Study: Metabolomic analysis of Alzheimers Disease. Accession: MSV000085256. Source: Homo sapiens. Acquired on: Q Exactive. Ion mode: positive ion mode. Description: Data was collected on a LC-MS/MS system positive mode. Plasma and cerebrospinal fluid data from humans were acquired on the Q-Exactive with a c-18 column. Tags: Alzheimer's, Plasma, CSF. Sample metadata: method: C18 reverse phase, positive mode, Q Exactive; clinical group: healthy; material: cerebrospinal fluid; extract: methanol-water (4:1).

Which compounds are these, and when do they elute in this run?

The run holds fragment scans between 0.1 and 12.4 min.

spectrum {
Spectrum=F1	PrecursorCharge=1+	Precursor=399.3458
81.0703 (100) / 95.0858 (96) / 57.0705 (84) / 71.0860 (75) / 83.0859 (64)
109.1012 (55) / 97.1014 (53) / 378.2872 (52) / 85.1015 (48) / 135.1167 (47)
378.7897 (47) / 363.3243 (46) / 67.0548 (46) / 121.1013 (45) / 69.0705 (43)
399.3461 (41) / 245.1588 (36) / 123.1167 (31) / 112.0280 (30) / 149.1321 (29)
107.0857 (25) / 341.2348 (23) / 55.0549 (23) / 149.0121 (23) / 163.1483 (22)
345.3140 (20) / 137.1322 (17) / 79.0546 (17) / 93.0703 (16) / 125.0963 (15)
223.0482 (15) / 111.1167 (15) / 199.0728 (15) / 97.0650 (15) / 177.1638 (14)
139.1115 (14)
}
C24H47O4+; most likely C24H46O4 as [M+H]+. No structure assigned. Likely class: Fatty Acyls. Elutes at 8.4 min.
Ranked candidates for C24H46O4 [M+H]+: Tetracosanedioic acid, O=C(O)CCCCCCCCCCCCCCCCCCCCCCC(=O)O (0.50); none of these (0.50)
Annotated peaks: 399.3461 C24H47O4+ (precursor); 177.1638 C13H21+; 163.1483 C12H19+; 149.1321 C11H17+; 139.1115 C9H15O+; 137.1322 C10H17+; 135.1167 C10H15+; 125.0963 C8H13O+; 123.1167 C9H15+; 121.1013 C9H13+; 111.1167 C8H15+; 109.1012 C8H13+; 107.0857 C8H11+; 97.1014 C7H13+; 97.0650 C6H9O+; 95.0858 C7H11+; 93.0703 C7H9+; 85.1015 C6H13+; 83.0859 C6H11+; 81.0703 C6H9+; 79.0546 C6H7+; 71.0860 C5H11+; 69.0705 C5H9+; 67.0548 C5H7+; 57.0705 C4H9+; 55.0549 C4H7+

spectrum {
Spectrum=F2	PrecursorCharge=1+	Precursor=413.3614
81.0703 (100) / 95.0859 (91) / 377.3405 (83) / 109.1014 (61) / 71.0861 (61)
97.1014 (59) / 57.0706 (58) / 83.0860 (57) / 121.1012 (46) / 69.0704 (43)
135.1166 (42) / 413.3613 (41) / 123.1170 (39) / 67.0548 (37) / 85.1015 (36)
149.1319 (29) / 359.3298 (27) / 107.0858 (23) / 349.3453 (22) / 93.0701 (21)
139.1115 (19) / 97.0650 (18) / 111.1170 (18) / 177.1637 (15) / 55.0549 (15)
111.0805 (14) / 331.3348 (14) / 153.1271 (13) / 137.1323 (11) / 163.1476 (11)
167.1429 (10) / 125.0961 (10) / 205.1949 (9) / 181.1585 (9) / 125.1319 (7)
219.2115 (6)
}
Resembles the [M+H]+ spectrum of MG 16:1 (m/z 329.2686); the precursor differs by +C6H12. That gives C25H48O4 ([M+H]+). Reads as C6H12 more (longer chain). Treat the relationship as a lead only. Elutes at 8.7 min.
Annotated peaks: 413.3613 C25H49O4+ (precursor); 219.2115 C16H27+; 205.1949 C15H25+; 181.1585 C12H21O+; 177.1637 C13H21+; 167.1429 C11H19O+; 163.1476 C12H19+; 149.1319 C11H17+; 139.1115 C9H15O+; 137.1323 C10H17+; 135.1166 C10H15+; 125.0961 C8H13O+; 123.1170 C9H15+; 121.1012 C9H13+; 111.1170 C8H15+; 111.0805 C7H11O+; 109.1014 C8H13+; 107.0858 C8H11+; 97.1014 C7H13+; 97.0650 C6H9O+; 95.0859 C7H11+; 93.0701 C7H9+; 85.1015 C6H13+; 83.0860 C6H11+; 81.0703 C6H9+; 71.0861 C5H11+; 69.0704 C5H9+; 67.0548 C5H7+; 57.0706 C4H9+; 55.0549 C4H7+

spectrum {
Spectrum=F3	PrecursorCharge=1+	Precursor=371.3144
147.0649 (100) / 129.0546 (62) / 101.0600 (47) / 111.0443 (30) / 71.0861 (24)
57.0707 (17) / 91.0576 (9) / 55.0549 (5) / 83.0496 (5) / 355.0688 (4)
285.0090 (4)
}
[M+H]+ of Di(2-ethylhexyl) adipate (C22H42O4); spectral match. CCCCC(CC)COC(=O)CCCCC(=O)OCC(CC)CCCC. Elutes at 9.0 min.
Annotated peaks: 147.0649 C6H11O4+; 129.0546 C6H9O3+; 111.0443 C6H7O2+; 101.0600 C5H9O2+; 71.0861 C5H11+; 57.0707 C4H9+ from *CCCC; 55.0549 C4H7+

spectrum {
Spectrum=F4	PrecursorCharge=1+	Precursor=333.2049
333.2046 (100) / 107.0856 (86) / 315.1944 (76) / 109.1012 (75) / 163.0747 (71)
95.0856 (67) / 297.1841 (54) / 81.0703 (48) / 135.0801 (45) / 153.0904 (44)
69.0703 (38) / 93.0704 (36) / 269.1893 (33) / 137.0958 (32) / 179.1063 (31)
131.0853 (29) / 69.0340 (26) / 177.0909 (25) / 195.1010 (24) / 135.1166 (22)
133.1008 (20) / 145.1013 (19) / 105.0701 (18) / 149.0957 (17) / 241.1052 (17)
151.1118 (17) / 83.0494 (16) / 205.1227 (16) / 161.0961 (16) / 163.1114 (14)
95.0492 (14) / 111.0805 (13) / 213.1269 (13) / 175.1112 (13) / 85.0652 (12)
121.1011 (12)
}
Ion formula C20H29O4+; adduct and structure open. Elutes at 5.9 min.
Annotated peaks: 333.2046 C20H29O4+ (precursor); 297.1841 C20H25O2+; 269.1893 C19H25O+; 213.1269 C15H17O+; 205.1227 C13H17O2+; 195.1010 C11H15O3+; 179.1063 C11H15O2+; 177.0909 C11H13O2+; 175.1112 C12H15O+; 163.1114 C11H15O+; 163.0747 C10H11O2+; 161.0961 C11H13O+; 153.0904 C9H13O2+; 151.1118 C10H15O+; 149.0957 C10H13O+; 145.1013 C11H13+; 137.0958 C9H13O+; 135.1166 C10H15+; 135.0801 C9H11O+; 133.1008 C10H13+; 131.0853 C10H11+; 121.1011 C9H13+; 111.0805 C7H11O+; 109.1012 C8H13+; 107.0856 C8H11+; 105.0701 C8H9+; 95.0856 C7H11+; 95.0492 C6H7O+; 93.0704 C7H9+; 85.0652 C5H9O+; 83.0494 C5H7O+; 81.0703 C6H9+; 69.0703 C5H9+; 69.0340 C4H5O+

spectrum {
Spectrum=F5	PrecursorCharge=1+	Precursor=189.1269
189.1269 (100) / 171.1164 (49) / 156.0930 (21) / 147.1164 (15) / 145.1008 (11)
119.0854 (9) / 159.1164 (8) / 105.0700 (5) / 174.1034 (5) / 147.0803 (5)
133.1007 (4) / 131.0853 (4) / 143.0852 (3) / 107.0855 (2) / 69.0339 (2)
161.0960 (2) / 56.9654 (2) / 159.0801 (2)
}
Ion formula C13H17O+; adduct and structure open. Elutes at 4.2 min.
Annotated peaks: 189.1269 C13H17O+ (precursor); 171.1164 C13H15+; 161.0960 C11H13O+; 159.1164 C12H15+; 156.0930 C12H12+•; 147.1164 C11H15+; 147.0803 C10H11O+; 145.1008 C11H13+; 143.0852 C11H11+; 133.1007 C10H13+; 131.0853 C10H11+; 119.0854 C9H11+; 107.0855 C8H11+; 105.0700 C8H9+; 69.0339 C4H5O+

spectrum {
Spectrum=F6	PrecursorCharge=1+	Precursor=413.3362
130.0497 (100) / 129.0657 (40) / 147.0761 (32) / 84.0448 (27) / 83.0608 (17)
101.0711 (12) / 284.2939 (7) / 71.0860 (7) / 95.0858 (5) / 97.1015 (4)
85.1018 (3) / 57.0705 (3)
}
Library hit: CCCCCCCCCCCCCCCCCC(=O)NC(CCC(N)=O)C(=O)O; C23H44N2O4; [M+H]+. Chain isomers are possible. Elutes at 7.3 min.
Annotated peaks: 147.0761 C5H11N2O3+; 130.0497 C5H8NO3+; 129.0657 C5H9N2O2+; 101.0711 C4H9N2O+; 97.1015 C7H13+; 95.0858 C7H11+; 85.1018 C6H13+; 84.0448 C4H6NO+; 83.0608 C4H7N2+
